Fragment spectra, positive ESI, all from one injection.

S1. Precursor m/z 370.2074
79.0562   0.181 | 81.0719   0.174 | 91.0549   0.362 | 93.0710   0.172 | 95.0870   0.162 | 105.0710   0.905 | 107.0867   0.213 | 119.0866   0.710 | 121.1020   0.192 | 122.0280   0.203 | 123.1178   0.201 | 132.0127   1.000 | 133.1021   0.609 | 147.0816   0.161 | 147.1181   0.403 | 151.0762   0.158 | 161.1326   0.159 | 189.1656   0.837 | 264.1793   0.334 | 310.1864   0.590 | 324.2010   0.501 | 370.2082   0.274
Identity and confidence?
Peaks explained: 189.1656 C14H21+, 132.0127 C4H6NO2S+, 105.0710 C8H9+. Likely formula C19H31NO4S ([M+H]+, ion C19H32NO4S+). RT 5.2 min.

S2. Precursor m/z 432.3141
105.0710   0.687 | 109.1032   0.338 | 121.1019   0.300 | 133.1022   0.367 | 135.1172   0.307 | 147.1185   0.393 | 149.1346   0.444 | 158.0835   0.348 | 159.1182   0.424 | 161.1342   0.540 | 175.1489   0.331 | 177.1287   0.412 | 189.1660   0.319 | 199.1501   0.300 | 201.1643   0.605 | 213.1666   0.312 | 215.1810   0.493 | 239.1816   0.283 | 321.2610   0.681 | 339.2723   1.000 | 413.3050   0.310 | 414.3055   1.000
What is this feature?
Peaks explained: 414.3055 C26H40NO3+, 339.2723 C24H35O+. Ion formula C26H42NO4+; adduct and structure open. Likely class: Steroids and steroid derivatives. RT 5.3 min.

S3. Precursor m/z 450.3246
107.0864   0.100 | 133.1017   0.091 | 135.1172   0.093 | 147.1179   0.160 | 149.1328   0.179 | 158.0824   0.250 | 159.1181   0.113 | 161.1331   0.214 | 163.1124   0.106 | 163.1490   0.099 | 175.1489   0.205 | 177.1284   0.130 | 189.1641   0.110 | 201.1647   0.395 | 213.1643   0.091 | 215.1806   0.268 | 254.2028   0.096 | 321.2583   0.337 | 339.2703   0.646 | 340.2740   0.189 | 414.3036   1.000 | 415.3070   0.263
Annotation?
Fragments: 414.3036 C26H40NO3+, 339.2703 C24H35O+, 321.2583 C24H33+, 215.1806 C16H23+, 201.1647 C15H21+, 158.0824 C7H12NO3+. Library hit: Glycoursodeoxycholic acid; C26H43NO5; [M+H]+; CC(CCC(=O)NCC(=O)O)C1CCC2C3C(O)CC4CC(O)CCC4(C)C3CCC12C. The isomer glycodeoxycholic acid (CC(CCC(=O)NCC(=O)O)C1CCC2C3CCC4CC(O)CCC4(C)C3CC(O)C12C) fits about as well. (Steroids and steroid derivatives). RT 5.3 min.

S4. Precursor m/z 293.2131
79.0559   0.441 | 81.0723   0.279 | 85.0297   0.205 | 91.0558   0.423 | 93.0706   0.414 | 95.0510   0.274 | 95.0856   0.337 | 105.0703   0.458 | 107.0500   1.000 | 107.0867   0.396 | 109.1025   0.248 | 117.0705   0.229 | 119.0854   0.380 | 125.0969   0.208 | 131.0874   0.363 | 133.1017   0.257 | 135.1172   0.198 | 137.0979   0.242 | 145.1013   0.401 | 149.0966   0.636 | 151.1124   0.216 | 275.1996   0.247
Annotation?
Assigned ions: 149.0966 C10H13O+, 107.0500 C7H7O+. Ion formula C18H29O3+; adduct and structure open. RT 5.4 min.

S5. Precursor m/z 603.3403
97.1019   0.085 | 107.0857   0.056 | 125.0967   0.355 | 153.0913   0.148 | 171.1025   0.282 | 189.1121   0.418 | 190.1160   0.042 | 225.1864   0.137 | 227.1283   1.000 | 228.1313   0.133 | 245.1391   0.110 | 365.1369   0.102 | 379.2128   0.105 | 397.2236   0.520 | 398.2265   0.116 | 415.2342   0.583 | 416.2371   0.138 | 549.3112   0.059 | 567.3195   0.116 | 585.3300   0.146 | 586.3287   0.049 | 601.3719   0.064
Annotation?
Ion formula C30H51O12+; adduct and structure open. This ion alone may not settle the call. RT 5.8 min.

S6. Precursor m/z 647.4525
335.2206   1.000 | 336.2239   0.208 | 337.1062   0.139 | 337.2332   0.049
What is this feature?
Ion formula C36H64NaO8+; adduct and structure open. RT 5.9 min.

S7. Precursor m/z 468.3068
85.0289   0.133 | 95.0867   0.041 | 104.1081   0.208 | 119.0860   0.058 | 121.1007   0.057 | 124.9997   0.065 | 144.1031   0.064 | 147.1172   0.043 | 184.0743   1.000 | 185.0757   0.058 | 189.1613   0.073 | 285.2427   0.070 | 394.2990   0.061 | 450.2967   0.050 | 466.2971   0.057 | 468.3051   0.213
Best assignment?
Level 3: C22H46NO7P | [M+H]+ | LPC 14:0 or isomer. (lysophosphatidylcholine). RT 5.9 min.

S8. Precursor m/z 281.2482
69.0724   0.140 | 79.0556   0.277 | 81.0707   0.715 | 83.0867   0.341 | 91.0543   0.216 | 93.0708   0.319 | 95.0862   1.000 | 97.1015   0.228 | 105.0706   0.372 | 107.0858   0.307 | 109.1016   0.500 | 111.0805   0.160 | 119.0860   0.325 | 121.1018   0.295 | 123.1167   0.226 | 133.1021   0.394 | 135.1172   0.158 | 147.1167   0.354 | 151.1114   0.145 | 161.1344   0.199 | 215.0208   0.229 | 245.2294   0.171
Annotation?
Assigned ions: 109.1016 C8H13+, 95.0862 C7H11+, 81.0707 C6H9+. Ion formula C18H33O2+; adduct and structure open. Likely class: Fatty Acyls. RT 6.1 min.

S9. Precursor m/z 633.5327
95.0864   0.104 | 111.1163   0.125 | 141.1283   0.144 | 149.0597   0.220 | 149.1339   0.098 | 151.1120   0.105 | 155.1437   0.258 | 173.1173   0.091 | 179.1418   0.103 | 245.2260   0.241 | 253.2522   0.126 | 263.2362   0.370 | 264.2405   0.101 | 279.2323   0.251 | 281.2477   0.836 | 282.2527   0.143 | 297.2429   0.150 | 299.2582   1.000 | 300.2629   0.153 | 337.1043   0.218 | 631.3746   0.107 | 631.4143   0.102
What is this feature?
Main product ions: 299.2582 C18H35O3+, 281.2477 C18H33O2+, 263.2362 C18H31O+, 155.1437 C10H19O+. Ion formula C36H73O8+; adduct and structure open. RT 6.2 min.

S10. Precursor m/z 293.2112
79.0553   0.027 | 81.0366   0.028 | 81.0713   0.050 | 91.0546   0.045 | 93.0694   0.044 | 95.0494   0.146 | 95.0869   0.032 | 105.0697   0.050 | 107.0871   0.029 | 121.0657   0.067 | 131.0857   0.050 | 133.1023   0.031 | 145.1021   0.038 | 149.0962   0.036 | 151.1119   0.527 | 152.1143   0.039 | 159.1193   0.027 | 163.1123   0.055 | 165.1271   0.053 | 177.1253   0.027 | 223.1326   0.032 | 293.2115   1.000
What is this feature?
Fragments: 151.1119 C10H15O+, 95.0494 C6H7O+. Ion formula C18H29O3+; adduct and structure open. RT 6.3 min.

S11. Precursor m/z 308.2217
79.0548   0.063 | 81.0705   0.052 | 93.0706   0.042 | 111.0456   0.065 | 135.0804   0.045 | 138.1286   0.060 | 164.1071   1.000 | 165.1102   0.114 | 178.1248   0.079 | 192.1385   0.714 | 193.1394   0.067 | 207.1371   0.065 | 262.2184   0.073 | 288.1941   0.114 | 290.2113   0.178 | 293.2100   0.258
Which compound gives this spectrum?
Fragment formulas: 290.2113 C18H28NO2+, 262.2184 C17H28NO+, 192.1385 C12H18NO+, 178.1248 C11H16NO+, 164.1071 C10H14NO+, 111.0456 C6H7O2+. Ion formula C18H30NO3+; adduct and structure open. RT 6.3 min.

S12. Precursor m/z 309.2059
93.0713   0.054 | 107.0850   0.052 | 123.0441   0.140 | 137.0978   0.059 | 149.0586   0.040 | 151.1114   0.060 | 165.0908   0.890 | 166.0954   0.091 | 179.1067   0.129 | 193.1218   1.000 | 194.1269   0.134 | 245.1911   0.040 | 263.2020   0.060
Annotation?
Main product ions: 193.1218 C12H17O2+, 165.0908 C10H13O2+. Likely formula C18H28O4 ([M+H]+, ion C18H29O4+). RT 6.4 min.

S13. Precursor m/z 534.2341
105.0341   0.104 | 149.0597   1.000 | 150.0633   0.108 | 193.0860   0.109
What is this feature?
Fragments: 193.0860 C11H13O3+, 149.0597 C9H9O2+, 105.0341 C7H5O+. Likely formula C27H32O10 ([M+NH4]+, ion C27H36NO10+). Likely class: Benzene and substituted derivatives. RT 6.5 min.
Chance of each structure for C27H32O10 [M+NH4]+: O=C(CCCC(=O)OCCOCCOC(=O)c1ccccc1)OCCOCCOC(=O)c1ccccc1 (in silico) 0.17; CC(CC(=O)OCCOCCOC(=O)c1ccccc1)C(=O)OCCOCCOC(=O)c1ccccc1 (in silico) 0.03; other 0.80

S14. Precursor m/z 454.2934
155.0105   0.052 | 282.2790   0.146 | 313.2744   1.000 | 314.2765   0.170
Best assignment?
Peaks explained: 313.2744 C19H37O3+, 282.2790 C18H36NO+, 155.0105 C3H8O5P+. Level 3: LPE 16:0 | C21H44NO7P | [M+H]+. The spectrum gives chain length, not branching or attachment site. RT 6.5 min.

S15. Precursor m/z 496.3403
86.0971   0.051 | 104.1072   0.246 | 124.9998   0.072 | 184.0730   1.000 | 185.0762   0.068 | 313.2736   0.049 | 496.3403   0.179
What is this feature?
Main product ions: 184.0730 C5H15NO4P+, 124.9998 C2H6O4P+, 104.1072 C5H14NO+, 86.0971 C5H12N+. Lipid: LPC 16:0 (C24H50NO7P, [M+H]+). RT 6.5 min.

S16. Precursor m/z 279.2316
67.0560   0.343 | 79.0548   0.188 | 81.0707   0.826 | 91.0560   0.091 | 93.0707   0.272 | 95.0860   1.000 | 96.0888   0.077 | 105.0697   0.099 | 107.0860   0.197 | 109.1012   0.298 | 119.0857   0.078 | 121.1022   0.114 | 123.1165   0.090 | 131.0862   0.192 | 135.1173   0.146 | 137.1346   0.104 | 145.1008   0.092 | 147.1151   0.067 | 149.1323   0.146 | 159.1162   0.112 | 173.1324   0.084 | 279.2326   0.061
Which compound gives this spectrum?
Fragment formulas: 95.0860 C7H11+, 81.0707 C6H9+. Ion formula C18H31O2+; adduct and structure open. Likely class: Fatty Acyls. RT 6.6 min.

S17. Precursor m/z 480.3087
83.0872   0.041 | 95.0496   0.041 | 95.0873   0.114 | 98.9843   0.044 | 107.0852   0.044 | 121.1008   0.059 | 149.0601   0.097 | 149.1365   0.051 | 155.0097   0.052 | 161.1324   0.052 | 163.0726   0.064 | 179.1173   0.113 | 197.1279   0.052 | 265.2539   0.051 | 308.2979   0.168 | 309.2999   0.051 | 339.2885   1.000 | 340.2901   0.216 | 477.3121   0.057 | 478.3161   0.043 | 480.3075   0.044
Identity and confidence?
Main product ions: 339.2885 C21H39O3+, 308.2979 C20H38NO+, 149.0601 C9H9O2+, 95.0873 C7H11+. Level 3: LPE 18:1 | C23H46NO7P | [M+H]+. RT 6.6 min.

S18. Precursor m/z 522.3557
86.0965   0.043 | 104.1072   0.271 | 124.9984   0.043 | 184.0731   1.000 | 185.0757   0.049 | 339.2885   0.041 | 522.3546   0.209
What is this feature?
Fragment formulas: 339.2885 C21H39O3+, 184.0731 C5H15NO4P+, 104.1072 C5H14NO+, 86.0965 C5H12N+. Lipid: LPC 18:1 (C26H52NO7P, [M+H]+). RT 6.7 min.

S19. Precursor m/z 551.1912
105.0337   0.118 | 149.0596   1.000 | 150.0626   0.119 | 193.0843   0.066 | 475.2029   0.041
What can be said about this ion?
Fragments: 149.0596 C9H9O2+, 105.0337 C7H5O+. Likely formula C30H30O10 ([M+H]+, ion C30H31O10+). Likely class: Benzene and substituted derivatives. RT 6.7 min.
Chance of each structure for C30H30O10 [M+H]+: O=C(OCCOCCOC(=O)c1ccccc1C(=O)OCCOCCOC(=O)c1ccccc1)c1ccccc1 (in silico) 0.22; other 0.78

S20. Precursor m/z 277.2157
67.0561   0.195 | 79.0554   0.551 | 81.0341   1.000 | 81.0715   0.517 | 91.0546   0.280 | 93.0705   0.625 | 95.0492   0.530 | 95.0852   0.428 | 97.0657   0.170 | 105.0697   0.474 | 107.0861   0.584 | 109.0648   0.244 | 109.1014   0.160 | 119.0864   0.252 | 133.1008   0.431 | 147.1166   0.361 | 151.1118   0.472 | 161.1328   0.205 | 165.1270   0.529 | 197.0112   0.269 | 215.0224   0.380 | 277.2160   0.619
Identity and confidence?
Assigned ions: 107.0861 C8H11+, 93.0705 C7H9+, 81.0341 C5H5O+. Ion formula C18H29O2+; adduct and structure open. RT 6.8 min.

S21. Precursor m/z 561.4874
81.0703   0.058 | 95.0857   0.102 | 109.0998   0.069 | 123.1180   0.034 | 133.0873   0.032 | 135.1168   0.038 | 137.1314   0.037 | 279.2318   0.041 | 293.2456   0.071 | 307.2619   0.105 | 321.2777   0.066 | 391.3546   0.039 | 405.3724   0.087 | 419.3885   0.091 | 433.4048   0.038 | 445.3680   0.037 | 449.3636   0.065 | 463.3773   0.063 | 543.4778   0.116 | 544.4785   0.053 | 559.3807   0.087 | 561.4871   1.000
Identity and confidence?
Fragments: 543.4778 C36H63O3+, 419.3885 C28H51O2+, 405.3724 C27H49O2+, 307.2619 C20H35O2+, 293.2456 C19H33O2+, 95.0857 C7H11+. Ion formula C36H65O4+; adduct and structure open. Likely class: Fatty Acyls. RT 6.9 min.

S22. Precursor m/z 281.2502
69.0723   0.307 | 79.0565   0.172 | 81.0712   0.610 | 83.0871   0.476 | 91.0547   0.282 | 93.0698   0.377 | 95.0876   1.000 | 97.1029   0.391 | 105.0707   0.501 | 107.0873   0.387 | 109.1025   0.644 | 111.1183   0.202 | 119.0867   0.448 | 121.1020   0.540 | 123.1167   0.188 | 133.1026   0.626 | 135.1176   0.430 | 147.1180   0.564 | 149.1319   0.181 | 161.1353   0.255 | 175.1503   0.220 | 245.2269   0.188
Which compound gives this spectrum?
Fragment formulas: 133.1026 C10H13+, 109.1025 C8H13+, 95.0876 C7H11+. Ion formula C18H33O2+; adduct and structure open. Likely class: Fatty Acyls. RT 6.9 min.

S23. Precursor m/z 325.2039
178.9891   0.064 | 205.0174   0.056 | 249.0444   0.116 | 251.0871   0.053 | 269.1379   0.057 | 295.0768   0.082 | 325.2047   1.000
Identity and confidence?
No confident match or formula. RT 7.5 min.

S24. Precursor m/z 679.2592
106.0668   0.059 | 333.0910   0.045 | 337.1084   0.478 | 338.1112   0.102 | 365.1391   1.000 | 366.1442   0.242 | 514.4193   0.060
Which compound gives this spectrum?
Unknown. RT 8.2 min.

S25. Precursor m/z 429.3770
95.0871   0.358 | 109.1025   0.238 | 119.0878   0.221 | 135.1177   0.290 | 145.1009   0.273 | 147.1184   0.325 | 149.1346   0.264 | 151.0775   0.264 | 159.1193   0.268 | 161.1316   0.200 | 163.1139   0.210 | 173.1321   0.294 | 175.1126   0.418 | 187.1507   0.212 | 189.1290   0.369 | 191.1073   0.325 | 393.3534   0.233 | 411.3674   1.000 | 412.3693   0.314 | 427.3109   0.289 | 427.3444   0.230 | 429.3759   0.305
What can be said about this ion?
Fragment formulas: 411.3674 C29H47O+, 189.1290 C13H17O+, 175.1126 C12H15O+. Ion formula probably C29H49O2+. RT 8.3 min.

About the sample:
Sample origin: Homo sapiens
MS platform: maXis
Preparation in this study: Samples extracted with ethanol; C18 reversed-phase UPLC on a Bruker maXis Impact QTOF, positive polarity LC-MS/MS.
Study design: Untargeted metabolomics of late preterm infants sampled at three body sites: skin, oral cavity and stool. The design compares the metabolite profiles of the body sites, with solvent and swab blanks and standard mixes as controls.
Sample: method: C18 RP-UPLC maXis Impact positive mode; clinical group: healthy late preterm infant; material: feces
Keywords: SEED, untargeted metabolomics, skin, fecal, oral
